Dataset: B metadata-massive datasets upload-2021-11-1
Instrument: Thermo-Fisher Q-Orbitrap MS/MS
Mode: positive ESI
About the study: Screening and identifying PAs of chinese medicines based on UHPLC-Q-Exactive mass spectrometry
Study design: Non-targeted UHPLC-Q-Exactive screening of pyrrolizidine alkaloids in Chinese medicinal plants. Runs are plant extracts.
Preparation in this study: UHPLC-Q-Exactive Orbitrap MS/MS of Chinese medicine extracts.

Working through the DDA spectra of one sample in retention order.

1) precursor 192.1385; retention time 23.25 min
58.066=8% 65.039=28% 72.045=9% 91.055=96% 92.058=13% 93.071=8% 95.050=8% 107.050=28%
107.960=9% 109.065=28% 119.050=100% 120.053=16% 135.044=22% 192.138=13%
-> Composition C12H18NO+; not identified further. Class: Benzene and substituted derivatives.
Fragment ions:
  192.138 C12H18NO+ (precursor)
  119.050 C8H7O+ (loss of C4H11N)
  109.065 C7H9O+ (loss of C5H9N)
  107.050 C7H7O+ (loss of C5H11N)
  95.050 C6H7O+ (loss of C6H11N)
  93.071 C7H9+ (loss of C5H9NO)
  91.055 C7H7+
  72.045 C3H6NO+
  65.039 C5H5+
  58.066 C3H8N+

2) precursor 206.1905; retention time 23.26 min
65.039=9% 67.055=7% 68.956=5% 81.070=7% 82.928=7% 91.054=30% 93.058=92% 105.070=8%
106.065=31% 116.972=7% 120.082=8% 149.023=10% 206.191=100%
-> Likely formula C14H23N ([M+H]+, ion C14H24N+). Class: Pyridines and derivatives.
Fragment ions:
  206.191 C14H24N+ (precursor)
  120.082 C8H10N+ (loss of C6H14)
  106.065 C7H8N+
  105.070 C8H9+
  93.058 C6H7N+•
  91.054 C7H7+
  81.070 C6H9+
  67.055 C5H7+
  65.039 C5H5+
Possible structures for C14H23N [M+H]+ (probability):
  4-nonylpyridine, CCCCCCCCCc1ccncc1 (7%)
  3-nonylpyridine, CCCCCCCCCc1cccnc1 (4%)
  4-octylaniline, CCCCCCCCc1ccc(N)cc1 (4%)
  something else (85%)

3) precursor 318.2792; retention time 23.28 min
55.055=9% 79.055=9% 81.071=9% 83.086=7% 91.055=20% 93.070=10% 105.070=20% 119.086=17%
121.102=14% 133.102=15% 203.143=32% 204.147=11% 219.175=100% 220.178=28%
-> Composition C21H36NO+; not identified further. Class: Benzene and substituted derivatives.
Fragment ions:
  219.175 C15H23O+ (loss of C6H13N)
  203.143 C14H19O+
  133.102 C10H13+
  121.102 C9H13+
  119.086 C9H11+
  105.070 C8H9+
  93.070 C7H9+
  91.055 C7H7+
  83.086 C6H11+
  81.071 C6H9+
  79.055 C6H7+
  55.055 C4H7+

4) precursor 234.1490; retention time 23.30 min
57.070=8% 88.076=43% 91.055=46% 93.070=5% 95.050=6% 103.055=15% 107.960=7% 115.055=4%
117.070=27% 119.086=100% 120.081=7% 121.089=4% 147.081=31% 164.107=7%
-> Composition C14H20NO2+; not identified further.
Fragment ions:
  164.107 C10H14NO+ (loss of C4H6O)
  147.081 C10H11O+ (loss of C4H9NO)
  120.081 C8H10N+
  119.086 C9H11+
  117.070 C9H9+
  115.055 C9H7+
  103.055 C8H7+
  95.050 C6H7O+
  93.070 C7H9+
  91.055 C7H7+
  88.076 C4H10NO+
  57.070 C4H9+

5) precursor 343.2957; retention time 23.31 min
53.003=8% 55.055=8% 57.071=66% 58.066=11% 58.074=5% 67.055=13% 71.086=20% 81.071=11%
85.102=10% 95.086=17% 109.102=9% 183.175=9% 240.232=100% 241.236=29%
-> Composition C19H39N2O3+; not identified further.
Fragment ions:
  240.232 C15H30NO+
  183.175 C12H23O+
  109.102 C8H13+
  95.086 C7H11+
  85.102 C6H13+
  81.071 C6H9+
  71.086 C5H11+
  67.055 C5H7+
  58.066 C3H8N+
  57.071 C4H9+
  55.055 C4H7+
  53.003 C3HO+

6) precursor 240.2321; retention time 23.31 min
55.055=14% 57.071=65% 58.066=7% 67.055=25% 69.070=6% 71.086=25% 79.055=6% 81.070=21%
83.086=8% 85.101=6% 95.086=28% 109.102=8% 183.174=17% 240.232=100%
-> Composition C15H30NO+; not identified further.
Fragment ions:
  240.232 C15H30NO+ (precursor)
  183.174 C12H23O+ (loss of C3H7N)
  109.102 C8H13+
  95.086 C7H11+
  85.101 C6H13+
  83.086 C6H11+
  81.070 C6H9+
  79.055 C6H7+
  71.086 C5H11+
  69.070 C5H9+
  67.055 C5H7+
  58.066 C3H8N+
  57.071 C4H9+
  55.055 C4H7+
Possible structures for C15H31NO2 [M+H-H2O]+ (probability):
  Lauric isopropanolamide, CCCCCCCCCCCC(=O)NCC(C)O (15%)
  N-(3-hydroxypropyl)dodecanamide, CCCCCCCCCCCC(=O)NCCCO (8%)
  something else (77%)

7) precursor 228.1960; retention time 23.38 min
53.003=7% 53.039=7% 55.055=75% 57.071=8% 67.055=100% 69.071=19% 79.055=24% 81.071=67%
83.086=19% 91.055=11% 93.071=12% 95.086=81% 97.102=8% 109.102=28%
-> Composition C13H26NO2+; not identified further.
Fragment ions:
  109.102 C8H13+
  97.102 C7H13+
  95.086 C7H11+
  93.071 C7H9+
  91.055 C7H7+
  83.086 C6H11+
  81.071 C6H9+
  79.055 C6H7+
  69.071 C5H9+
  67.055 C5H7+
  57.071 C4H9+
  55.055 C4H7+
  53.039 C4H5+
  53.003 C3HO+

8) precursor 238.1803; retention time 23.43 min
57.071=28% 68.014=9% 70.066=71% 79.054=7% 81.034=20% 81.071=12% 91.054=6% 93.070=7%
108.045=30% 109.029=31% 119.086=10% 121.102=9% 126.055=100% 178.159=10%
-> Likely formula C14H23NO2 ([M+H]+, ion C14H24NO2+).
Fragment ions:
  178.159 C12H20N+ (loss of C2H4O2)
  126.055 C6H8NO2+
  121.102 C9H13+
  119.086 C9H11+
  109.029 C6H5O2+
  108.045 C6H6NO+
  93.070 C7H9+
  91.054 C7H7+
  81.071 C6H9+
  81.034 C5H5O+
  79.054 C6H7+
  70.066 C4H8N+
  68.014 C3H2NO+
  57.071 C4H9+

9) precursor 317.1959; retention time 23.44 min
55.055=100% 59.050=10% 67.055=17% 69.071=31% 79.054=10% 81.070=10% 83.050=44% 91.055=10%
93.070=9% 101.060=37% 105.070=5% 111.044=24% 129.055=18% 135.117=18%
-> Likely formula C16H28O6 ([M+H]+, ion C16H29O6+). Class: Fatty Acyls.
Fragment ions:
  135.117 C10H15+
  129.055 C6H9O3+
  111.044 C6H7O2+
  105.070 C8H9+
  101.060 C5H9O2+
  93.070 C7H9+
  91.055 C7H7+
  83.050 C5H7O+
  81.070 C6H9+
  79.054 C6H7+
  69.071 C5H9+
  67.055 C5H7+
  59.050 C3H7O+
  55.055 C4H7+
Possible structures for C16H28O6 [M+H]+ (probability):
  O=C(O)CCCCCCCCCOC(=O)CCCCC(=O)O (in silico) (13%)
  2-hydroxy-2-(5-hydroxynonan-5-yl)-1,3-dioxonane-4,9-dione, CCCCC(O)(CCCC)C1(O)OC(=O)CCCCC(=O)O1 (4%)
  something else (83%)

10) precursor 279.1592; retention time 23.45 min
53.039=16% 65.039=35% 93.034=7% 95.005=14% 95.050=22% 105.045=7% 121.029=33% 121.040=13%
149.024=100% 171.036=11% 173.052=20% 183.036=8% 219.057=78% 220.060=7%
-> Likely formula C16H22O4 ([M+H]+, ion C16H23O4+). Class: Benzene and substituted derivatives.
Fragment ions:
  149.024 C8H5O3+
  121.029 C7H5O2+
  95.050 C6H7O+
  93.034 C6H5O+
  65.039 C5H5+
  53.039 C4H5+
Possible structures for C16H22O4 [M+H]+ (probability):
  Octyl hydrogen phthalate, CCCCCCCCOC(=O)c1ccccc1C(=O)O (30%)
  Dibutyl phthalate, CCCCOC(=O)c1ccccc1C(=O)OCCCC (13%)
  Butyl isobutyl phthalate, CCCCOC(=O)c1ccccc1C(=O)OCC(C)C (4%)
  Diisobutyl phthalate, CC(C)COC(=O)c1ccccc1C(=O)OCC(C)C (4%)
  2-(2-methylheptoxycarbonyl)benzoic acid, CCCCCC(C)COC(=O)c1ccccc1C(=O)O (3%)
  something else (46%)

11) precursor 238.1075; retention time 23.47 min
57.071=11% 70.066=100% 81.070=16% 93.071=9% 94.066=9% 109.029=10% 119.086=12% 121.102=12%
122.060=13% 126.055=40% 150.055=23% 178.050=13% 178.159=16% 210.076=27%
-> Composition C12H16NO4+; not identified further.
Fragment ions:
  210.076 C10H12NO4+ (loss of C2H4)
  178.050 C9H8NO3+ (loss of C3H8O)
  150.055 C8H8NO2+ (loss of C4H8O2)
  126.055 C6H8NO2+
  122.060 C7H8NO+
  121.102 C9H13+
  119.086 C9H11+
  109.029 C6H5O2+
  94.066 C6H8N+
  93.071 C7H9+
  81.070 C6H9+
  70.066 C4H8N+
  57.071 C4H9+

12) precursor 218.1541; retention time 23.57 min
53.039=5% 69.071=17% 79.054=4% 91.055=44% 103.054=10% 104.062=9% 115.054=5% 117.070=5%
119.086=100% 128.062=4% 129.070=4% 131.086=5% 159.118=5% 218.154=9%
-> Composition C14H20NO+; not identified further.
Fragment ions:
  218.154 C14H20NO+ (precursor)
  159.118 C12H15+ (loss of C2H5NO)
  131.086 C10H11+ (loss of C4H9NO)
  119.086 C9H11+ (loss of C5H9NO)
  117.070 C9H9+
  115.054 C9H7+
  103.054 C8H7+
  91.055 C7H7+
  79.054 C6H7+
  69.071 C5H9+
  53.039 C4H5+

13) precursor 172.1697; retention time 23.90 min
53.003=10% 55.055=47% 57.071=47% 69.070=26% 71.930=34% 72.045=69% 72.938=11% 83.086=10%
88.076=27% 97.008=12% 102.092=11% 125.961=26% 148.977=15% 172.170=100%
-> Likely formula C10H21NO ([M+H]+, ion C10H22NO+).
Fragment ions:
  172.170 C10H22NO+ (precursor)
  102.092 C5H12NO+ (loss of C5H10)
  88.076 C4H10NO+ (loss of C6H12)
  83.086 C6H11+ (loss of C4H11NO)
  72.045 C3H6NO+
  69.070 C5H9+
  57.071 C4H9+
  55.055 C4H7+

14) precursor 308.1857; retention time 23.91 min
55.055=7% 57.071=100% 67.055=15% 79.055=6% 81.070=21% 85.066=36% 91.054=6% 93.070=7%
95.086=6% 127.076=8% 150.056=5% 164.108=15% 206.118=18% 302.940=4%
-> Composition C17H26NO4+; not identified further.
Fragment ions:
  206.118 C12H16NO2+
  164.108 C10H14NO+
  150.056 C8H8NO2+
  127.076 C7H11O2+
  95.086 C7H11+
  93.070 C7H9+
  91.054 C7H7+
  85.066 C5H9O+
  81.070 C6H9+
  79.055 C6H7+
  67.055 C5H7+
  57.071 C4H9+
  55.055 C4H7+

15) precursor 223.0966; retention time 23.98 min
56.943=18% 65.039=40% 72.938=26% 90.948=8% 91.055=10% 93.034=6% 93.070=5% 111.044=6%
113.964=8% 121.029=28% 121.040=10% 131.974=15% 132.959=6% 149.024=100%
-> Likely formula C12H14O4 ([M+H]+, ion C12H15O4+).
Fragment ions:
  149.024 C8H5O3+ (loss of C4H10O)
  121.029 C7H5O2+
  111.044 C6H7O2+
  93.070 C7H9+
  93.034 C6H5O+
  91.055 C7H7+
  65.039 C5H5+

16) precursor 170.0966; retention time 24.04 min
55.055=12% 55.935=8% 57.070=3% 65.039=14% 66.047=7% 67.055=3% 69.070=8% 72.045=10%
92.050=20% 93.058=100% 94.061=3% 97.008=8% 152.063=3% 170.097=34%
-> Composition C12H12N+; not identified further.
Fragment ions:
  170.097 C12H12N+ (precursor)
  93.058 C6H7N+•
  92.050 C6H6N+ (loss of C6H6)
  65.039 C5H5+
  55.055 C4H7+

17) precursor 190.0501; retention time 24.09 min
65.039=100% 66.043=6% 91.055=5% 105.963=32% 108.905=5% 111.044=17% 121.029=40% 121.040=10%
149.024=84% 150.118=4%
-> Composition C10H8NO3+; not identified further.
Fragment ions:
  149.024 C8H5O3+ (loss of C2H3N)
  121.029 C7H5O2+ (loss of C3H3NO)
  91.055 C7H7+ (loss of C3HNO3)
  65.039 C5H5+

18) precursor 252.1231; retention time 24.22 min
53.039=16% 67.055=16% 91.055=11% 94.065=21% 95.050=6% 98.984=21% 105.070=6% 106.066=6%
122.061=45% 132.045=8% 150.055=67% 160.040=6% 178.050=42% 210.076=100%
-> Likely formula C13H17NO4 ([M+H]+, ion C13H18NO4+).
Fragment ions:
  210.076 C10H12NO4+ (loss of C3H6)
  178.050 C9H8NO3+ (loss of C4H10O)
  150.055 C8H8NO2+
  132.045 C8H6NO+
  122.061 C7H8NO+
  106.066 C7H8N+
  105.070 C8H9+
  95.050 C6H7O+
  94.065 C6H8N+
  91.055 C7H7+
  67.055 C5H7+
  53.039 C4H5+

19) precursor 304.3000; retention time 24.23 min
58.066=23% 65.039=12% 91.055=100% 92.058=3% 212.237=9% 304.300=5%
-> Benzododecinium, CCCCCCCCCCCC[N+](C)(C)Cc1ccccc1 or a close isomer (C21H38N, [M]+). Class: Benzene and substituted derivatives.
Fragment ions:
  304.300 C21H38N+ (precursor)
  212.237 C14H30N+ (loss of C7H8)
  91.055 C7H7+
  65.039 C5H5+
  58.066 C3H8N+
Possible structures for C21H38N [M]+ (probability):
  Benzododecinium, CCCCCCCCCCCC[N+](C)(C)Cc1ccccc1 (90%)
  something else (10%)

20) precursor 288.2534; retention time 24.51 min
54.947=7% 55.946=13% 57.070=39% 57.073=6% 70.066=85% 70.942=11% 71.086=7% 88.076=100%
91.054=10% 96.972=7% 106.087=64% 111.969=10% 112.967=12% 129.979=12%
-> Likely formula C16H33NO3 ([M+H]+, ion C16H34NO3+).
Fragment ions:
  106.087 C4H12NO2+
  91.054 C7H7+
  88.076 C4H10NO+
  71.086 C5H11+
  70.066 C4H8N+
  57.070 C4H9+
